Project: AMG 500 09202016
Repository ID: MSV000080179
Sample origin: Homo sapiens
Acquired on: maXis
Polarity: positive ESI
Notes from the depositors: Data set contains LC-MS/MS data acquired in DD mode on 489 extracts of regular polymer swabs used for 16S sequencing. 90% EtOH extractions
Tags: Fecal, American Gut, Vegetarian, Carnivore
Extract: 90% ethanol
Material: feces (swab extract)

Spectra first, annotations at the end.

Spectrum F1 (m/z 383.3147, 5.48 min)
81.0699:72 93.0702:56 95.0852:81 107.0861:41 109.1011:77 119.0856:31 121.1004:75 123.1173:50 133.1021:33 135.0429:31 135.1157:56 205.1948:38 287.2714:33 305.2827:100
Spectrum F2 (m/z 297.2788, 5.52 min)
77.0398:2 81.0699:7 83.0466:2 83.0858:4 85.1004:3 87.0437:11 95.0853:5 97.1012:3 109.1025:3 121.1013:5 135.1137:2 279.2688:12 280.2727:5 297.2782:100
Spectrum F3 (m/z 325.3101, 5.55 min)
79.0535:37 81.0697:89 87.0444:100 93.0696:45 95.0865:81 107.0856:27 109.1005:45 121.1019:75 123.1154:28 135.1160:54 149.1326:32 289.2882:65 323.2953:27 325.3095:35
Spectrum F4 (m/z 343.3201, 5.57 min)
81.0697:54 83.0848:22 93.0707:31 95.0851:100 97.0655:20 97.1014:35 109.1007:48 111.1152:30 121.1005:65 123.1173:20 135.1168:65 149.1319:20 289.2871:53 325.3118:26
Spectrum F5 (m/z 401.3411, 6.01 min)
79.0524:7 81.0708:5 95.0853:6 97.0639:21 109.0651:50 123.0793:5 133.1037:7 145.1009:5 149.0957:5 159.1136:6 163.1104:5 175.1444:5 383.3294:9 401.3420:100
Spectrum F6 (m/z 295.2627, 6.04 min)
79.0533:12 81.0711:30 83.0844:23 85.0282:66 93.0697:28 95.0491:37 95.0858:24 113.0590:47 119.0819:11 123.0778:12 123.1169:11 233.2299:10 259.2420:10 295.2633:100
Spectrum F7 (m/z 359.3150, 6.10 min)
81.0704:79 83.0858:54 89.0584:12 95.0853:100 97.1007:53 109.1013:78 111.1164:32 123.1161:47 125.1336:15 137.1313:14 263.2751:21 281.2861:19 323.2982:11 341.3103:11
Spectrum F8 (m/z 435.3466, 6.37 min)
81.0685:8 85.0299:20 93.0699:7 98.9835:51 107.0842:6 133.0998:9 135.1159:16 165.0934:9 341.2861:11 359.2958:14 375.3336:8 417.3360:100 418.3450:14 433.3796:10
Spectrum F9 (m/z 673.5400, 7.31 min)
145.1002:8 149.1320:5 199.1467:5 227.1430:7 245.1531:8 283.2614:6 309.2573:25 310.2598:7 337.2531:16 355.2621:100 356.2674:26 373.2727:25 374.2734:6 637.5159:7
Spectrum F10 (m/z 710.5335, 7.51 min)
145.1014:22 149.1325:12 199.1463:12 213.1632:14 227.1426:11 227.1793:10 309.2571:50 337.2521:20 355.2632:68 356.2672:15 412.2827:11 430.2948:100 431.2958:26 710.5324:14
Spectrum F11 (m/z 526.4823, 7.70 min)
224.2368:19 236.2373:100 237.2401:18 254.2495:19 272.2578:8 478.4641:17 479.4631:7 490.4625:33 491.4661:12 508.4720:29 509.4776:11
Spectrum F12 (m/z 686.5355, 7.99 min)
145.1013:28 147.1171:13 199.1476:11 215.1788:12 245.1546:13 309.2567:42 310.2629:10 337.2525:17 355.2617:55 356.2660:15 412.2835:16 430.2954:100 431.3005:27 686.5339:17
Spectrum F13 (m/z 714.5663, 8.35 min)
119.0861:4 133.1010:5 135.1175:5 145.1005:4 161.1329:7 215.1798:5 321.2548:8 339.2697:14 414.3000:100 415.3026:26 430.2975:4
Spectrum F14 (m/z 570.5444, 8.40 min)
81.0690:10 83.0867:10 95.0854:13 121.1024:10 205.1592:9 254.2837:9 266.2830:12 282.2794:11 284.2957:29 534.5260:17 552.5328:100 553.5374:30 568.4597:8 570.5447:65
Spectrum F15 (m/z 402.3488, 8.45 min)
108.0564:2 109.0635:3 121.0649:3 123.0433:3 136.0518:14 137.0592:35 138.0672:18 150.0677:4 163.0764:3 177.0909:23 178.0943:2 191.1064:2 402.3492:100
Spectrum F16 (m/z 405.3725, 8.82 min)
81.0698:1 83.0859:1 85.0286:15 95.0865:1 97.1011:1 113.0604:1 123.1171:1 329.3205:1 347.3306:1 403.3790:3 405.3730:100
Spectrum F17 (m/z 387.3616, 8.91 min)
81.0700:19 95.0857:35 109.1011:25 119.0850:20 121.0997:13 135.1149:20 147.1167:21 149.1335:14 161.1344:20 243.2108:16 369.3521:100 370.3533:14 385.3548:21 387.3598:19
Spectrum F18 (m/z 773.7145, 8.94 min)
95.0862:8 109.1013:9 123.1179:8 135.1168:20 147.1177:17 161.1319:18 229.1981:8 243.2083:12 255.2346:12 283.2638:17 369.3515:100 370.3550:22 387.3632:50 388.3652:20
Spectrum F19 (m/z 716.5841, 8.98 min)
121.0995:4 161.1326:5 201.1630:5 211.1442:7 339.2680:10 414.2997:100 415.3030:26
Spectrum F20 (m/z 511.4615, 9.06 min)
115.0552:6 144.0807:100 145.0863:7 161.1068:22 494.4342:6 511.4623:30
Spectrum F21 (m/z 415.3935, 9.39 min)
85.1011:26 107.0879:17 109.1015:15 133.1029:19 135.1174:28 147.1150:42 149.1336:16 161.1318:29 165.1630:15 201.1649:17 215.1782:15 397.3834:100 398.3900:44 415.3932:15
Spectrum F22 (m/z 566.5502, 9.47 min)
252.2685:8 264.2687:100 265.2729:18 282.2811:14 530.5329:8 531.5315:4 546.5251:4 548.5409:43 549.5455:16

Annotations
F1 (383.3147): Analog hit: Avocadene 2-acetate | C=CCCCCCCCCCCCC(O)CC(CO)OC(C)=O | [M+H]+ | delta +54.0470 | +C4H6. Formula C23H42O4, [M+H]+. The formula is firmer than the structure.
Peaks: 81.0699 C6H9+; 93.0702 C7H9+; 95.0852 C7H11+; 107.0861 C8H11+; 109.1011 C8H13+; 121.1004 C9H13+; 123.1173 C9H15+; 135.1157 C10H15+; 205.1948 C15H25+ loss of C8H18O4; 305.2827 C21H37O+ loss of C2H6O3
F2 (297.2788): Likely formula C19H36O2 ([M+H]+, ion C19H37O2+).
Peaks: 81.0699 C6H9+; 83.0858 C6H11+; 85.1004 C6H13+; 87.0437 C4H7O2+; 95.0853 C7H11+; 97.1012 C7H13+; 121.1013 C9H13+ loss of C10H24O2; 279.2688 C19H35O+ loss of H2O; 297.2782 C19H37O2+ precursor
F3 (325.3101): Ion formula C21H41O2+; adduct and structure open. Possibly an in-source product of F4.
Peaks: 79.0535 C6H7+; 81.0697 C6H9+; 87.0444 C4H7O2+; 93.0696 C7H9+; 107.0856 C8H11+; 109.1005 C8H13+; 121.1019 C9H13+; 135.1160 C10H15+ loss of C11H26O2; 149.1326 C11H17+ loss of C10H24O2; 289.2882 C21H37+ loss of 2 H2O; 325.3095 C21H41O2+ precursor
F4 (343.3201): Likely formula C21H42O3 ([M+H]+, ion C21H43O3+).
Peaks: 81.0697 C6H9+; 83.0848 C6H11+; 93.0707 C7H9+; 95.0851 C7H11+; 97.0655 C6H9O+; 97.1014 C7H13+; 109.1007 C8H13+; 121.1005 C9H13+; 123.1173 C9H15+; 135.1168 C10H15+; 149.1319 C11H17+ loss of C10H26O3
F5 (401.3411): Ion formula C27H45O2+; adduct and structure open. Class: Steroids and steroid derivatives.
Peaks: 95.0853 C7H11+; 97.0639 C6H9O+; 109.0651 C7H9O+; 123.0793 C8H11O+; 145.1009 C11H13+; 149.0957 C10H13O+; 383.3294 C27H43O+ loss of H2O; 401.3420 C27H45O2+ precursor
Possible structures for C27H44O2 [M+H]+ (probability): 0.05 CCC(CCC(C)(C)O)C1CCC2C3CCC4=CC(=O)CCC4(C)C3CCC12C; 0.04 COC(CCCC(C)C)C1CCC2C3CCC4=CC(=O)CCC4(C)C3CCC12C; 0.04 7-alpha-hydroxy-4-cholesten-3-one, CC(C)CCCC(C)C1CCC2C3C(O)CC4=CC(=O)CCC4(C)C3CCC12C; 0.03 CC(C)CCCC(C)C1(O)CCC2C3CCC4=CC(=O)CCC4(C)C3CCC21C; 0.03 CC(C)CC(O)CC(C)C1CCC2C3CCC4=CC(=O)CCC4(C)C3CCC12C; 0.81 something else
F6 (295.2627): Ion formula C19H35O2+; adduct and structure open.
Peaks: 79.0533 C6H7+; 83.0844 C6H11+; 85.0282 C4H5O2+; 93.0697 C7H9+; 95.0491 C6H7O+; 95.0858 C7H11+; 113.0590 C6H9O2+ loss of C13H26; 123.1169 C9H15+ loss of C10H20O2; 259.2420 C19H31+ loss of 2 H2O; 295.2633 C19H35O2+ precursor
F7 (359.3150): Likely formula C21H42O4 ([M+H]+, ion C21H43O4+). Class: Fatty Acyls.
Peaks: 81.0704 C6H9+; 83.0858 C6H11+; 95.0853 C7H11+; 97.1007 C7H13+; 109.1013 C8H13+; 111.1164 C8H15+; 123.1161 C9H15+; 137.1313 C10H17+
Possible structures for C21H42O4 [M+H]+ (probability): 0.15 CCCCCCCCCCCCCCCC(O)CC(O)COC(C)=O (in silico); 0.85 something else
F8 (435.3466): Ion formula C27H47O4+; adduct and structure open. Confidence 0.98.
Peaks: 93.0699 C7H9+; 135.1159 C10H15+; 417.3360 C27H45O3+ loss of H2O; 418.3450 C27H46O3+•
F9 (673.5400): Likely formula C42H72O6 ([M+H]+, ion C42H73O6+). Confidence 0.94.
Peaks: 145.1002 C11H13+; 149.1320 C11H17+; 227.1430 C16H19O+; 245.1531 C16H21O2+; 309.2573 C23H33+; 337.2531 C24H33O+; 355.2621 C24H35O2+; 373.2727 C24H37O3+; 637.5159 C42H69O4+ loss of 2 H2O
Possible structures for C42H72O6 [M+H]+ (probability): 0.09 CCCCCCC(O)CCCCCCCCCCC(=O)OC1CCC2(C)C(CCC3C2CC(=O)C2(C)C(C(C)CCC(=O)O)CCC32)C1 (in silico); 0.07 CCCCCCCCC=CCCCCCCCC(=O)OC1CCC2(C)C(C1)CC(O)C1C2CC(O)C2(C)C(C(C)CCC(=O)O)CCC12; 0.84 something else
F10 (710.5335): Likely formula C44H71NO6 ([M+H]+, ion C44H72NO6+). Confidence 0.93.
Peaks: 145.1014 C11H13+; 149.1325 C11H17+; 213.1632 C16H21+; 227.1426 C16H19O+; 227.1793 C17H23+; 309.2571 C23H33+; 337.2521 C24H33O+; 355.2632 C24H35O2+; 412.2827 C26H38NO3+; 430.2948 C26H40NO4+; 710.5324 C44H72NO6+ precursor
Possible structures for C44H71NO6 [M+H]+ (probability): 0.17 CCCCCC=CCC=CCCCCCCCC(=O)OC1CCC2(C)C(CCC3C2CC(=O)C2(C)C(C(C)CCC(=O)NCC(=O)O)CCC32)C1 (in silico); 0.83 something else
F11 (526.4823): Ion formula C32H64NO4+; adduct and structure open. Confidence 1.00.
Peaks: 224.2368 C15H30N+; 236.2373 C16H30N+; 272.2578 C16H34NO2+; 490.4625 C32H60NO2+ loss of 2 H2O; 508.4720 C32H62NO3+ loss of H2O
F12 (686.5355): Likely formula C42H71NO6 ([M+H]+, ion C42H72NO6+). Confidence 0.95.
Peaks: 145.1013 C11H13+; 147.1171 C11H15+; 199.1476 C15H19+; 215.1788 C16H23+; 309.2567 C23H33+; 337.2525 C24H33O+; 355.2617 C24H35O2+; 412.2835 C26H38NO3+; 430.2954 C26H40NO4+; 686.5339 C42H72NO6+ precursor
Possible structures for C42H71NO6 [M+H]+ (probability): 0.18 CCCCCCCCCCCCCCCC(=O)OC1CCC2(C)C(CCC3C2CC(=O)C2(C)C(C(C)CCC(=O)NCC(=O)O)CCC32)C1 (in silico); 0.82 something else
F13 (714.5663): Likely formula C44H75NO6 ([M+H]+, ion C44H76NO6+). Confidence 0.94.
Peaks: 119.0861 C9H11+; 133.1010 C10H13+; 135.1175 C10H15+; 145.1005 C11H13+; 161.1329 C12H17+; 215.1798 C16H23+; 414.3000 C26H40NO3+
Possible structures for C44H75NO6 [M+H]+ (probability): 0.10 CCCCCCCCC=CCCCCCCCC(=O)OC1CCC2(C)C(CCC3C2CC(O)C2(C)C(C(C)CCC(=O)NCC(=O)O)CCC32)C1 (in silico); 0.03 CCCCCCCCC=CCCCCCCCC(=O)OC1CC2C(CCC3CC(O)CCC32C)C2CCC(C(C)CCC(=O)NCC(=O)O)C12C (in silico); 0.87 something else
F14 (570.5444): Lipid Cer 35:0;O3 (C35H71NO4, [M+H]+); chains and positions are not fixed. Confidence 0.92.
Peaks: 81.0690 C6H9+; 95.0854 C7H11+; 205.1592 C14H21O+; 254.2837 C17H36N+; 266.2830 C18H36N+; 282.2794 C18H36NO+; 534.5260 C35H68NO2+ loss of 2 H2O; 552.5328 C35H70NO3+ loss of H2O; 570.5447 C35H72NO4+ precursor
F15 (402.3488): Unassigned.
F16 (405.3725): Ion formula C27H49O2+; adduct and structure open.
Peaks: 81.0698 C6H9+; 83.0859 C6H11+; 85.0286 C4H5O2+; 97.1011 C7H13+; 113.0604 C6H9O2+; 123.1171 C9H15+; 329.3205 C24H41+ loss of C3H8O2; 347.3306 C24H43O+ loss of C3H6O; 405.3730 C27H49O2+ precursor
F17 (387.3616): Ion formula C27H47O+; adduct and structure open. Confidence 1.00.
Peaks: 81.0700 C6H9+; 95.0857 C7H11+; 109.1011 C8H13+; 119.0850 C9H11+; 147.1167 C11H15+; 243.2108 C18H27+ loss of C9H20O; 369.3521 C27H45+ loss of H2O
F18 (773.7145): Ion formula C54H93O2+; adduct and structure open. Confidence 0.96.
Peaks: 95.0862 C7H11+; 109.1013 C8H13+; 135.1168 C10H15+; 161.1319 C12H17+; 283.2638 C18H35O2+; 369.3515 C27H45+; 387.3632 C27H47O+
F19 (716.5841): Likely formula C44H77NO6 ([M+H]+, ion C44H78NO6+).
Peaks: 161.1326 C12H17+; 201.1630 C15H21+; 339.2680 C24H35O+; 414.2997 C26H40NO3+
Possible structures for C44H77NO6 [M+H]+ (probability): 0.48 CCCCCCCCCCCCCCCCCC(=O)OC1CCC2(C)C(CCC3C2CC(O)C2(C)C(C(C)CCC(=O)NCC(=O)O)CCC32)C1; 0.52 something else
F20 (511.4615): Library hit: tryptamine-C24:0; C34H58N2O; [M+H]+; CCCCCCCCCCCCCCCCCCCCCCCC(=O)NCCc1c[nH]c2ccccc12. The spectrum does not place double bonds or branches.
Peaks: 144.0807 C10H10N+; 161.1068 C10H13N2+; 494.4342 C34H56NO+ loss of NH3; 511.4623 C34H59N2O+ precursor
F21 (415.3935): Ion formula C29H51O+; adduct and structure open.
Peaks: 85.1011 C6H13+; 109.1015 C8H13+; 135.1174 C10H15+; 161.1318 C12H17+; 165.1630 C12H21+; 215.1782 C16H23+; 397.3834 C29H49+ loss of H2O; 398.3900 C29H50+•; 415.3932 C29H51O+ precursor
Possible structures for C29H50O [M+H]+ (probability): 0.11 CC(C)CCCCCC(C)C1CCC2C3CC=C4CC(O)CCC4(C)C3CCC12C; 0.07 CCCC(C)CCCC(C)C1CCC2C3CC=C4CC(O)CCC4(C)C3CCC12C; 0.07 CCC(C)(CC)CCC(C)C1CCC2C3CC=C4CC(O)CCC4(C)C3CCC12C; 0.75 something else
F22 (566.5502): C36H71NO3, seen as [M+H]+: Cer 18:1;O2/18:0.
Peaks: 252.2685 C17H34N+; 264.2687 C18H34N+; 548.5409 C36H70NO2+ loss of H2O
